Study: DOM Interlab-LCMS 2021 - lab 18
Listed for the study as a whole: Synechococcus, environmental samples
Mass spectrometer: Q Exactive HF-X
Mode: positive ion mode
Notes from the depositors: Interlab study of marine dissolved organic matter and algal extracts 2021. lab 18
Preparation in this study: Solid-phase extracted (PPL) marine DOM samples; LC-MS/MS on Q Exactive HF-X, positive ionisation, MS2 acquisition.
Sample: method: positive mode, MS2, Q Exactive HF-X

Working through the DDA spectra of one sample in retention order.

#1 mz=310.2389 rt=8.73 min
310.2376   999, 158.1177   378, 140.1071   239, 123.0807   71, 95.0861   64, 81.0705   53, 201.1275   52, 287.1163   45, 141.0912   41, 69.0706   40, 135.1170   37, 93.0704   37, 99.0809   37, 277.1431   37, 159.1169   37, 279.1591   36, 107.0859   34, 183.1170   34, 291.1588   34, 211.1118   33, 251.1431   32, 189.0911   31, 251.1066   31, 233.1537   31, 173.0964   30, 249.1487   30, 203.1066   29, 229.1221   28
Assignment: Composition C18H32NO3+; not identified further. Estimated probability 0.97.
Assigned peaks: 69.0706 C5H9+; 81.0705 C6H9+; 93.0704 C7H9+; 95.0861 C7H11+; 99.0809 C6H11O+; 107.0859 C8H11+; 123.0807 C8H11O+; 135.1170 C10H15+; 140.1071 C8H14NO+; 141.0912 C8H13O2+; 158.1177 C8H16NO2+; 159.1169 C12H15+; 233.1537 C15H21O2+ loss of C3H11NO; 310.2376 C18H32NO3+ precursor

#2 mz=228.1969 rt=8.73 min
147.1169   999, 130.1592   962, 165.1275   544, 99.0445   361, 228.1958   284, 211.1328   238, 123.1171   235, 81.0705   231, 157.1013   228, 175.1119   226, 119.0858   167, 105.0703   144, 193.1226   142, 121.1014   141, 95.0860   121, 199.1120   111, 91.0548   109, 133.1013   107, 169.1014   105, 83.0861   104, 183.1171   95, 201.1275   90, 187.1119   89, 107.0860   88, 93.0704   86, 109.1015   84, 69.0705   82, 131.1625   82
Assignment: Composition C13H26NO2+; not identified further. Estimated probability 1.00.
Assigned peaks: 69.0705 C5H9+; 81.0705 C6H9+; 83.0861 C6H11+; 91.0548 C7H7+; 93.0704 C7H9+; 95.0860 C7H11+; 99.0445 C5H7O2+; 105.0703 C8H9+; 107.0860 C8H11+; 109.1015 C8H13+; 119.0858 C9H11+; 121.1014 C9H13+; 123.1171 C9H15+; 133.1013 C10H13+ loss of C3H13NO2; 147.1169 C11H15+ loss of C2H11NO2; 165.1275 C11H17O+ loss of C2H9NO; 228.1958 C13H26NO2+ precursor

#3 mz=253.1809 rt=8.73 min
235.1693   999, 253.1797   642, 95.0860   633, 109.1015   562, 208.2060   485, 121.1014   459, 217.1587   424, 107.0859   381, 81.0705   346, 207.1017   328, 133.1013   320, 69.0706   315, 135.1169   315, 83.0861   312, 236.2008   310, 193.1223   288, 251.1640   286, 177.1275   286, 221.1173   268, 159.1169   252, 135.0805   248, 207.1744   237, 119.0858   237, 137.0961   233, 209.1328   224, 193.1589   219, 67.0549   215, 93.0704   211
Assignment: Ion C15H25O3+, likely [M+H]+ of C15H24O3; structure open. Estimated probability 0.88.
Assigned peaks: 67.0549 C5H7+; 69.0706 C5H9+; 81.0705 C6H9+; 83.0861 C6H11+; 93.0704 C7H9+; 95.0860 C7H11+; 107.0859 C8H11+; 109.1015 C8H13+; 119.0858 C9H11+; 121.1014 C9H13+; 133.1013 C10H13+; 135.0805 C9H11O+; 135.1169 C10H15+; 137.0961 C9H13O+; 159.1169 C12H15+ loss of C3H10O3; 177.1275 C12H17O+ loss of C3H8O2; 193.1223 C12H17O2+ loss of C3H8O; 193.1589 C13H21O+ loss of C2H4O2; 207.1744 C14H23O+ loss of CH2O2; 217.1587 C15H21O+ loss of 2 H2O; 235.1693 C15H23O2+ loss of H2O; 253.1797 C15H25O3+ precursor

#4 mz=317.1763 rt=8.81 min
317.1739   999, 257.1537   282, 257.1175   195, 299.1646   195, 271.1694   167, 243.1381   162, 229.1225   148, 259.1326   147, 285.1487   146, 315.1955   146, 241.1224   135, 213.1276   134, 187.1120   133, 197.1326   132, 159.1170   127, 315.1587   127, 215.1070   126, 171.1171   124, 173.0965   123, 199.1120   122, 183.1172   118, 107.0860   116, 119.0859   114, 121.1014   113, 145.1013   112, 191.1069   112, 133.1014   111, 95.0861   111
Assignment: Composition C19H25O4+; not identified further. Estimated probability 1.00.
Assigned peaks: 95.0861 C7H11+; 107.0860 C8H11+; 119.0859 C9H11+; 121.1014 C9H13+; 133.1014 C10H13+; 145.1013 C11H13+; 159.1170 C12H15+; 171.1171 C13H15+; 173.0965 C12H13O+; 183.1172 C14H15+; 187.1120 C13H15O+; 191.1069 C12H15O2+; 197.1326 C15H17+; 199.1120 C14H15O+; 213.1276 C15H17O+; 215.1070 C14H15O2+; 229.1225 C15H17O2+ loss of C4H8O2; 241.1224 C16H17O2+ loss of C3H8O2; 243.1381 C16H19O2+ loss of C3H6O2; 257.1175 C16H17O3+ loss of C3H8O; 257.1537 C17H21O2+ loss of C2H4O2; 259.1326 C16H19O3+ loss of C3H6O; 271.1694 C18H23O2+ loss of CH2O2; 285.1487 C18H21O3+ loss of CH4O; 299.1646 C19H23O3+ loss of H2O; 317.1739 C19H25O4+ precursor

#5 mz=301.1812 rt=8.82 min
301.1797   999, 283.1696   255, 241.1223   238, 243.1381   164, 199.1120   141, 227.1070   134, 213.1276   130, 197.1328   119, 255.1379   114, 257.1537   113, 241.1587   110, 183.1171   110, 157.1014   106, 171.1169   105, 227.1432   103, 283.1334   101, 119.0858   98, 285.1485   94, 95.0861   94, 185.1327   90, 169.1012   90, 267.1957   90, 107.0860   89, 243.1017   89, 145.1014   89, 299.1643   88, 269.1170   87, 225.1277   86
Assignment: Composition C19H25O3+; not identified further. Estimated probability 0.98.
Assigned peaks: 95.0861 C7H11+; 107.0860 C8H11+; 119.0858 C9H11+; 145.1014 C11H13+; 157.1014 C12H13+; 169.1012 C13H13+; 171.1169 C13H15+; 183.1171 C14H15+; 185.1327 C14H17+; 197.1328 C15H17+; 199.1120 C14H15O+; 213.1276 C15H17O+ loss of C4H8O2; 225.1277 C16H17O+ loss of C3H8O2; 227.1070 C15H15O2+ loss of C4H10O; 227.1432 C16H19O+ loss of C3H6O2; 241.1223 C16H17O2+ loss of C3H8O; 241.1587 C17H21O+ loss of C2H4O2; 243.1017 C15H15O3+ loss of C4H10; 243.1381 C16H19O2+ loss of C3H6O; 255.1379 C17H19O2+ loss of C2H6O; 257.1537 C17H21O2+ loss of C2H4O; 283.1696 C19H23O2+ loss of H2O; 285.1485 C18H21O3+ loss of CH4; 301.1797 C19H25O3+ precursor

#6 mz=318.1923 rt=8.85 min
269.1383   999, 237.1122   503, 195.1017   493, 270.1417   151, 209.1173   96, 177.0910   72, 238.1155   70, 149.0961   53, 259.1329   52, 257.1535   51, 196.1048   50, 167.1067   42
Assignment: Ion C15H28NO6+, likely [M+NH4]+ of C15H24O6; structure open. Estimated probability 0.98.
Assigned peaks: 149.0961 C10H13O+; 167.1067 C10H15O2+; 209.1173 C12H17O3+; 237.1122 C13H17O4+ loss of C2H11NO2; 269.1383 C14H21O5+ loss of CH7NO

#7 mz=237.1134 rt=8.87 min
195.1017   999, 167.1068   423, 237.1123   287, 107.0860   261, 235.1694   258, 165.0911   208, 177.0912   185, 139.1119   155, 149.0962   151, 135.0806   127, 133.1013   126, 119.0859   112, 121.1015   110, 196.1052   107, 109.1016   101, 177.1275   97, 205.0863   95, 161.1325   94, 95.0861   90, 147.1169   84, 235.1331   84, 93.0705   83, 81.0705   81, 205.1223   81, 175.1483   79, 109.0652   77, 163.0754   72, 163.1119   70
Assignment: Composition C13H17O4+; not identified further. Estimated probability 0.99.
Assigned peaks: 81.0705 C6H9+; 93.0705 C7H9+; 95.0861 C7H11+; 107.0860 C8H11+; 109.0652 C7H9O+; 109.1016 C8H13+; 119.0859 C9H11+; 121.1015 C9H13+; 133.1013 C10H13+; 135.0806 C9H11O+; 139.1119 C9H15O+ loss of C4H2O3; 147.1169 C11H15+ loss of C2H2O4; 149.0962 C10H13O+ loss of C3H4O3; 163.0754 C10H11O2+ loss of C3H6O2; 163.1119 C11H15O+ loss of C2H2O3; 165.0911 C10H13O2+ loss of C3H4O2; 167.1068 C10H15O2+ loss of C3H2O2; 177.0912 C11H13O2+ loss of C2H4O2; 195.1017 C11H15O3+ loss of C2H2O; 205.0863 C12H13O3+ loss of CH4O; 237.1123 C13H17O4+ precursor

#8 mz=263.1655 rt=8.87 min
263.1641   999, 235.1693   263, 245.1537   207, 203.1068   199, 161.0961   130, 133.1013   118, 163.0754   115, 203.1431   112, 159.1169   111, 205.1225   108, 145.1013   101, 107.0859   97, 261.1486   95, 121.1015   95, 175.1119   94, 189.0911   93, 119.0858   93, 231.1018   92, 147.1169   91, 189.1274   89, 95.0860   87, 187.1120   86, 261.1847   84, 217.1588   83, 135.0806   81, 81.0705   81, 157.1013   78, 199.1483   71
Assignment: Composition C16H23O3+; not identified further. Estimated probability 1.00.
Assigned peaks: 81.0705 C6H9+; 95.0860 C7H11+; 107.0859 C8H11+; 119.0858 C9H11+; 121.1015 C9H13+; 133.1013 C10H13+; 135.0806 C9H11O+; 145.1013 C11H13+; 147.1169 C11H15+; 157.1013 C12H13+; 159.1169 C12H15+; 161.0961 C11H13O+; 163.0754 C10H11O2+; 175.1119 C12H15O+ loss of C4H8O2; 187.1120 C13H15O+ loss of C3H8O2; 189.0911 C12H13O2+ loss of C4H10O; 189.1274 C13H17O+ loss of C3H6O2; 199.1483 C15H19+ loss of CH2O2 + H2O; 203.1068 C13H15O2+ loss of C3H8O; 203.1431 C14H19O+ loss of C2H4O2; 205.1225 C13H17O2+ loss of C3H6O; 217.1588 C15H21O+ loss of CH2O2; 235.1693 C15H23O2+ loss of CO; 245.1537 C16H21O2+ loss of H2O; 263.1641 C16H23O3+ precursor

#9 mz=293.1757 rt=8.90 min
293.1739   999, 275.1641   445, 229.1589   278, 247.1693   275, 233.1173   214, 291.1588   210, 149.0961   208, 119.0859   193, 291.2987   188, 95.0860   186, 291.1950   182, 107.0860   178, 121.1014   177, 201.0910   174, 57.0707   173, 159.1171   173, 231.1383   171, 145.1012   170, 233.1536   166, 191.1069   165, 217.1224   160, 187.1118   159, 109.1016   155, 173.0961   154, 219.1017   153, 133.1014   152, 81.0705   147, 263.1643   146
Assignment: Composition C17H25O4+; not identified further. Estimated probability 0.99.
Assigned peaks: 57.0707 C4H9+; 81.0705 C6H9+; 95.0860 C7H11+; 107.0860 C8H11+; 109.1016 C8H13+; 119.0859 C9H11+; 121.1014 C9H13+; 133.1014 C10H13+; 145.1012 C11H13+; 149.0961 C10H13O+; 159.1171 C12H15+; 173.0961 C12H13O+; 187.1118 C13H15O+; 191.1069 C12H15O2+; 217.1224 C14H17O2+ loss of C3H8O2; 219.1017 C13H15O3+ loss of C4H10O; 229.1589 C16H21O+ loss of CH2O2 + H2O; 231.1383 C15H19O2+ loss of C2H6O2; 233.1173 C14H17O3+ loss of C3H8O; 233.1536 C15H21O2+ loss of C2H4O2; 247.1693 C16H23O2+ loss of CH2O2; 263.1643 C16H23O3+ loss of CH2O; 275.1641 C17H23O3+ loss of H2O; 293.1739 C17H25O4+ precursor

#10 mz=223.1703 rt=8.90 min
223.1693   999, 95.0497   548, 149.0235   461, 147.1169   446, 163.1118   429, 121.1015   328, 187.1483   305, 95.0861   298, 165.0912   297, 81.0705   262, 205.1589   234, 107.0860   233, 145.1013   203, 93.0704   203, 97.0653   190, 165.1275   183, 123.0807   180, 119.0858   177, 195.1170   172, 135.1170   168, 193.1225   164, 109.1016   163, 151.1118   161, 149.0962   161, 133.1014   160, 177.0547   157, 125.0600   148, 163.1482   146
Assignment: Composition C14H23O2+; not identified further. Estimated probability 0.99.
Assigned peaks: 81.0705 C6H9+; 93.0704 C7H9+; 95.0497 C6H7O+; 95.0861 C7H11+; 97.0653 C6H9O+; 107.0860 C8H11+; 109.1016 C8H13+; 119.0858 C9H11+; 121.1015 C9H13+; 123.0807 C8H11O+; 125.0600 C7H9O2+ loss of C7H14; 133.1014 C10H13+ loss of C4H10O2; 135.1170 C10H15+ loss of C4H8O2; 145.1013 C11H13+ loss of C3H10O2; 147.1169 C11H15+ loss of C3H8O2; 149.0962 C10H13O+ loss of C4H10O; 151.1118 C10H15O+ loss of C4H8O; 163.1118 C11H15O+ loss of C3H8O; 163.1482 C12H19+ loss of C2H4O2; 165.0912 C10H13O2+ loss of C4H10; 165.1275 C11H17O+ loss of C3H6O; 187.1483 C14H19+ loss of 2 H2O; 193.1225 C12H17O2+ loss of C2H6; 205.1589 C14H21O+ loss of H2O; 223.1693 C14H23O2+ precursor

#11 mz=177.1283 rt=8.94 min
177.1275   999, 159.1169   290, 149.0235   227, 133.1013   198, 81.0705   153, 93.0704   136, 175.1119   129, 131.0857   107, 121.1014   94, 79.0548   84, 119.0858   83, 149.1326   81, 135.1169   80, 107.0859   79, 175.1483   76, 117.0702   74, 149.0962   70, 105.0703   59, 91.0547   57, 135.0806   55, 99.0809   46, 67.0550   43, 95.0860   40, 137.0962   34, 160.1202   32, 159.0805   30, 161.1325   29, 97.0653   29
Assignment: Composition C12H17O+; not identified further. Estimated probability 1.00.
Assigned peaks: 67.0550 C5H7+; 79.0548 C6H7+ loss of C6H10O; 81.0705 C6H9+ loss of C6H8O; 91.0547 C7H7+ loss of C5H10O; 93.0704 C7H9+ loss of C5H8O; 95.0860 C7H11+ loss of C5H6O; 97.0653 C6H9O+ loss of C6H8; 99.0809 C6H11O+ loss of C6H6; 105.0703 C8H9+ loss of C4H8O; 107.0859 C8H11+ loss of C4H6O; 117.0702 C9H9+ loss of C3H8O; 119.0858 C9H11+ loss of C3H6O; 121.1014 C9H13+ loss of C3H4O; 131.0857 C10H11+ loss of C2H6O; 133.1013 C10H13+ loss of C2H4O; 135.0806 C9H11O+ loss of C3H6; 135.1169 C10H15+ loss of C2H2O; 137.0962 C9H13O+ loss of C3H4; 149.0962 C10H13O+ loss of C2H4; 149.1326 C11H17+ loss of CO; 159.1169 C12H15+ loss of H2O; 177.1275 C12H17O+ precursor

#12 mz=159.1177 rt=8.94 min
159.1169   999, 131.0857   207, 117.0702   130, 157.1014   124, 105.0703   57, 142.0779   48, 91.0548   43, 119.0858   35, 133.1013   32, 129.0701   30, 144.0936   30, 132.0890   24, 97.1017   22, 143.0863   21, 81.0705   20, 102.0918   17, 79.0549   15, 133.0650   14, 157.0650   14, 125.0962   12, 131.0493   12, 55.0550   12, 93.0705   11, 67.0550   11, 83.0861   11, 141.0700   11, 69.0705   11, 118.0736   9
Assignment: Composition C12H15+; not identified further. Estimated probability 1.00.
Assigned peaks: 55.0550 C4H7+; 67.0550 C5H7+ loss of C7H8; 69.0705 C5H9+ loss of C7H6; 79.0549 C6H7+ loss of C6H8; 81.0705 C6H9+ loss of C6H6; 83.0861 C6H11+ loss of C6H4; 91.0548 C7H7+ loss of C5H8; 93.0705 C7H9+ loss of C5H6; 105.0703 C8H9+ loss of C4H6; 117.0702 C9H9+ loss of C3H6; 119.0858 C9H11+ loss of C3H4; 129.0701 C10H9+ loss of C2H6; 131.0857 C10H11+ loss of C2H4; 133.1013 C10H13+ loss of C2H2; 143.0863 C11H11+ loss of CH4; 144.0936 C11H12+•; 159.1169 C12H15+ precursor

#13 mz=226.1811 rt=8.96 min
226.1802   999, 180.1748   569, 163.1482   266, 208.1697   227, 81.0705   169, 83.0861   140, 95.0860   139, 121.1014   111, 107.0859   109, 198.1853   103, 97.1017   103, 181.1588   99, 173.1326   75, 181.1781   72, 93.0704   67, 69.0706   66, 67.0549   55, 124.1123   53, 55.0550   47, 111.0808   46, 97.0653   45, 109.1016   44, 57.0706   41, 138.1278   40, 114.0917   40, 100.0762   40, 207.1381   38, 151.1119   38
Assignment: Composition C13H24NO2+; not identified further. Estimated probability 0.99.
Assigned peaks: 55.0550 C4H7+; 57.0706 C4H9+; 67.0549 C5H7+; 69.0706 C5H9+; 81.0705 C6H9+; 83.0861 C6H11+; 93.0704 C7H9+; 95.0860 C7H11+; 97.0653 C6H9O+; 97.1017 C7H13+; 100.0762 C5H10NO+; 107.0859 C8H11+; 109.1016 C8H13+; 111.0808 C7H11O+; 114.0917 C6H12NO+; 121.1014 C9H13+; 124.1123 C8H14N+; 138.1278 C9H16N+ loss of C4H8O2; 151.1119 C10H15O+ loss of C3H9NO; 163.1482 C12H19+ loss of CH5NO2; 173.1326 C13H17+ loss of 2 H2O + NH3; 180.1748 C12H22N+ loss of CH2O2; 181.1588 C12H21O+ loss of CH3NO; 198.1853 C12H24NO+ loss of CO; 208.1697 C13H22NO+ loss of H2O; 226.1802 C13H24NO2+ precursor

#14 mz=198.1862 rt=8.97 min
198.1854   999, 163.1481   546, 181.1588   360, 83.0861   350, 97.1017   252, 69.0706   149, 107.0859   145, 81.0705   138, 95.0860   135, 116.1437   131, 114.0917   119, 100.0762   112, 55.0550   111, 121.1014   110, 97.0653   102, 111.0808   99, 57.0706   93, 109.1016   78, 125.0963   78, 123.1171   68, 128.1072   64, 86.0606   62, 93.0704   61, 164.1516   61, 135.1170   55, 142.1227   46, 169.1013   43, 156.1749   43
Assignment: Level 3: related to the [M+H-H2O]+ ion of 12-Hydroxy lauric acid, O=C(O)CCCCCCCCCCCO, with +HN -O (-0.9840 Da). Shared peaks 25, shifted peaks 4. That gives C12H24NO+. Likely change: O replaced by NH (such as acid to amide). The scaffold is a hypothesis.
Assigned peaks: 55.0550 C4H7+; 57.0706 C4H9+; 69.0706 C5H9+; 81.0705 C6H9+; 83.0861 C6H11+; 93.0704 C7H9+; 95.0860 C7H11+; 97.0653 C6H9O+; 97.1017 C7H13+; 100.0762 C5H10NO+ loss of C7H14; 107.0859 C8H11+ loss of C4H13NO; 109.1016 C8H13+ loss of C4H11NO; 111.0808 C7H11O+ loss of C5H13N; 114.0917 C6H12NO+ loss of C6H12; 121.1014 C9H13+ loss of C3H11NO; 123.1171 C9H15+ loss of C3H9NO; 125.0963 C8H13O+ loss of C4H11N; 128.1072 C7H14NO+ loss of C5H10; 135.1170 C10H15+ loss of C2H9NO; 142.1227 C8H16NO+ loss of C4H8; 163.1481 C12H19+ loss of H2O + NH3; 181.1588 C12H21O+ loss of NH3; 198.1854 C12H24NO+ precursor

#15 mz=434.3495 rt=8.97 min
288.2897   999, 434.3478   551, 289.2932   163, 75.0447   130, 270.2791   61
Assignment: Composition C23H48NO6+; not identified further. Estimated probability 0.96.
Assigned peaks: 75.0447 C3H7O2+; 270.2791 C17H36NO+; 288.2897 C17H38NO2+; 434.3478 C23H48NO6+ precursor

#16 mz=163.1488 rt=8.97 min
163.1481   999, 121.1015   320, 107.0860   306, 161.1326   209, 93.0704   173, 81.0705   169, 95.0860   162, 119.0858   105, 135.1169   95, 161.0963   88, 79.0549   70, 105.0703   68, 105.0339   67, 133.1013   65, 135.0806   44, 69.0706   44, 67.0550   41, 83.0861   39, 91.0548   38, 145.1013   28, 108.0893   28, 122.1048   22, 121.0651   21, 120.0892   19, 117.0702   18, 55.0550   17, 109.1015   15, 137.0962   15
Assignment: Composition C12H19+; not identified further. Estimated probability 1.00.
Assigned peaks: 55.0550 C4H7+; 67.0550 C5H7+ loss of C7H12; 69.0706 C5H9+ loss of C7H10; 79.0549 C6H7+ loss of C6H12; 81.0705 C6H9+ loss of C6H10; 83.0861 C6H11+ loss of C6H8; 91.0548 C7H7+ loss of C5H12; 93.0704 C7H9+ loss of C5H10; 95.0860 C7H11+ loss of C5H8; 105.0703 C8H9+ loss of C4H10; 107.0860 C8H11+ loss of C4H8; 109.1015 C8H13+ loss of C4H6; 119.0858 C9H11+ loss of C3H8; 121.1015 C9H13+ loss of C3H6; 133.1013 C10H13+ loss of C2H6; 135.1169 C10H15+ loss of C2H4; 163.1481 C12H19+ precursor

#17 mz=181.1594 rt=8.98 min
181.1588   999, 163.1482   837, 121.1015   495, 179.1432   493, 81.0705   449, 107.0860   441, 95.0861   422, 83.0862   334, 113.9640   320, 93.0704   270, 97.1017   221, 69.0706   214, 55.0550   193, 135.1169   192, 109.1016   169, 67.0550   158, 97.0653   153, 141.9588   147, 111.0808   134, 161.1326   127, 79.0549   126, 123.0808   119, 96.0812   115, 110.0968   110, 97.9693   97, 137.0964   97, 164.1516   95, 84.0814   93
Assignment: Formula only (level 4): ion C12H21O+; adduct uncertain. Co-elutes with 14, which gives this ion as a fragment: possibly formed in the source.
Assigned peaks: 55.0550 C4H7+; 67.0550 C5H7+; 69.0706 C5H9+; 79.0549 C6H7+; 81.0705 C6H9+; 83.0862 C6H11+ loss of C6H10O; 93.0704 C7H9+ loss of C5H12O; 95.0861 C7H11+ loss of C5H10O; 97.0653 C6H9O+ loss of C6H12; 97.1017 C7H13+ loss of C5H8O; 107.0860 C8H11+ loss of C4H10O; 109.1016 C8H13+ loss of C4H8O; 111.0808 C7H11O+ loss of C5H10; 121.1015 C9H13+ loss of C3H8O; 123.0808 C8H11O+ loss of C4H10; 135.1169 C10H15+ loss of C2H6O; 137.0964 C9H13O+ loss of C3H8; 163.1482 C12H19+ loss of H2O; 181.1588 C12H21O+ precursor

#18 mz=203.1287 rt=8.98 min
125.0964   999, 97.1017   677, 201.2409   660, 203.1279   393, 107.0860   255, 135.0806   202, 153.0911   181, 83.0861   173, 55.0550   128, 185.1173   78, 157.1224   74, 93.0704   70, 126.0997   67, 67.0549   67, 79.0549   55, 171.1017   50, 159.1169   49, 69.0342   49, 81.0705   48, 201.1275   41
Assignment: Composition C10H19O4+; not identified further. Possibly formed in the source. Estimated probability 1.00.
Assigned peaks: 55.0550 C4H7+; 67.0549 C5H7+; 69.0342 C4H5O+; 79.0549 C6H7+; 81.0705 C6H9+; 83.0861 C6H11+; 93.0704 C7H9+; 97.1017 C7H13+; 107.0860 C8H11+ loss of C2H8O4; 125.0964 C8H13O+ loss of C2H6O3; 135.0806 C9H11O+ loss of CH8O3; 153.0911 C9H13O2+ loss of CH6O2; 157.1224 C9H17O2+ loss of CH2O2; 171.1017 C9H15O3+ loss of CH4O; 185.1173 C10H17O3+ loss of H2O; 203.1279 C10H19O4+ precursor

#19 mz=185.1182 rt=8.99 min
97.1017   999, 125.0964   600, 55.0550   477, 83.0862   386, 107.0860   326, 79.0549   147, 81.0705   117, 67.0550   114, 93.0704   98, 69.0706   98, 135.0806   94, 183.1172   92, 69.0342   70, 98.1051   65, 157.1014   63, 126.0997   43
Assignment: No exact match. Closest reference: Azelaic acid, O=C(O)CCCCCCCC(=O)O ([M+H-H2O]+ 171.1016), shifted by +14.0157 (+CH2). 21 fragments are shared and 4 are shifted. Ion formula C10H17O3+. Reads as one more CH2 (methylated form or homolog). The link is tentative.
Assigned peaks: 55.0550 C4H7+; 67.0550 C5H7+; 69.0342 C4H5O+; 69.0706 C5H9+; 79.0549 C6H7+; 81.0705 C6H9+; 83.0862 C6H11+; 93.0704 C7H9+ loss of C3H8O3; 97.1017 C7H13+ loss of C3H4O3; 107.0860 C8H11+ loss of C2H6O3; 125.0964 C8H13O+ loss of C2H4O2; 135.0806 C9H11O+ loss of CH6O2

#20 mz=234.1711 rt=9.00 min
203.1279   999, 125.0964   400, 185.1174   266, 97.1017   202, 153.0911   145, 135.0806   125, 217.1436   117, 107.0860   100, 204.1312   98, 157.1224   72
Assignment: Composition C11H24NO4+; not identified further. Class: Fatty Acyls. Estimated probability 1.00.
Assigned peaks: 97.1017 C7H13+; 107.0860 C8H11+; 125.0964 C8H13O+; 135.0806 C9H11O+ loss of C2H13NO3; 153.0911 C9H13O2+ loss of C2H11NO2; 157.1224 C9H17O2+ loss of C2H7NO2; 185.1174 C10H17O3+ loss of CH7NO; 203.1279 C10H19O4+ loss of CH5N; 217.1436 C11H21O4+ loss of NH3

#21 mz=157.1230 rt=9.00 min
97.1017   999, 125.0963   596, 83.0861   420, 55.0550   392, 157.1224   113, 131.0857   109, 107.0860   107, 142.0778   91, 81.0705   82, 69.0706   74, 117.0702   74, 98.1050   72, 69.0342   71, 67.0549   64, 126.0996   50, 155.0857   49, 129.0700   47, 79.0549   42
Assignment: Composition C9H17O2+; not identified further. Estimated probability 1.00.
Assigned peaks: 55.0550 C4H7+; 67.0549 C5H7+ loss of C4H10O2; 69.0342 C4H5O+ loss of C5H12O; 69.0706 C5H9+ loss of C4H8O2; 79.0549 C6H7+ loss of C3H10O2; 81.0705 C6H9+ loss of C3H8O2; 83.0861 C6H11+ loss of C3H6O2; 97.1017 C7H13+ loss of C2H4O2; 107.0860 C8H11+ loss of CH6O2; 125.0963 C8H13O+ loss of CH4O; 157.1224 C9H17O2+ precursor

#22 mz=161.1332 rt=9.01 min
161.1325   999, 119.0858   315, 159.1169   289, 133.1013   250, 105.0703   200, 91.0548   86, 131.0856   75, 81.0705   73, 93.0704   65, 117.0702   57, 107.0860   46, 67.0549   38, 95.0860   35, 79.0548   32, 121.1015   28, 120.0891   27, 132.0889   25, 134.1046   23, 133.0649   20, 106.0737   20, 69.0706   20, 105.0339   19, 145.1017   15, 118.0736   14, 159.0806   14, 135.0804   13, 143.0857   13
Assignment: Composition C12H17+; not identified further. Estimated probability 0.99.
Assigned peaks: 67.0549 C5H7+ loss of C7H10; 69.0706 C5H9+ loss of C7H8; 79.0548 C6H7+ loss of C6H10; 81.0705 C6H9+ loss of C6H8; 91.0548 C7H7+ loss of C5H10; 93.0704 C7H9+ loss of C5H8; 95.0860 C7H11+ loss of C5H6; 105.0703 C8H9+ loss of C4H8; 107.0860 C8H11+ loss of C4H6; 117.0702 C9H9+ loss of C3H8; 119.0858 C9H11+ loss of C3H6; 121.1015 C9H13+ loss of C3H4; 131.0856 C10H11+ loss of C2H6; 133.1013 C10H13+ loss of C2H4; 145.1017 C11H13+ loss of CH4; 161.1325 C12H17+ precursor
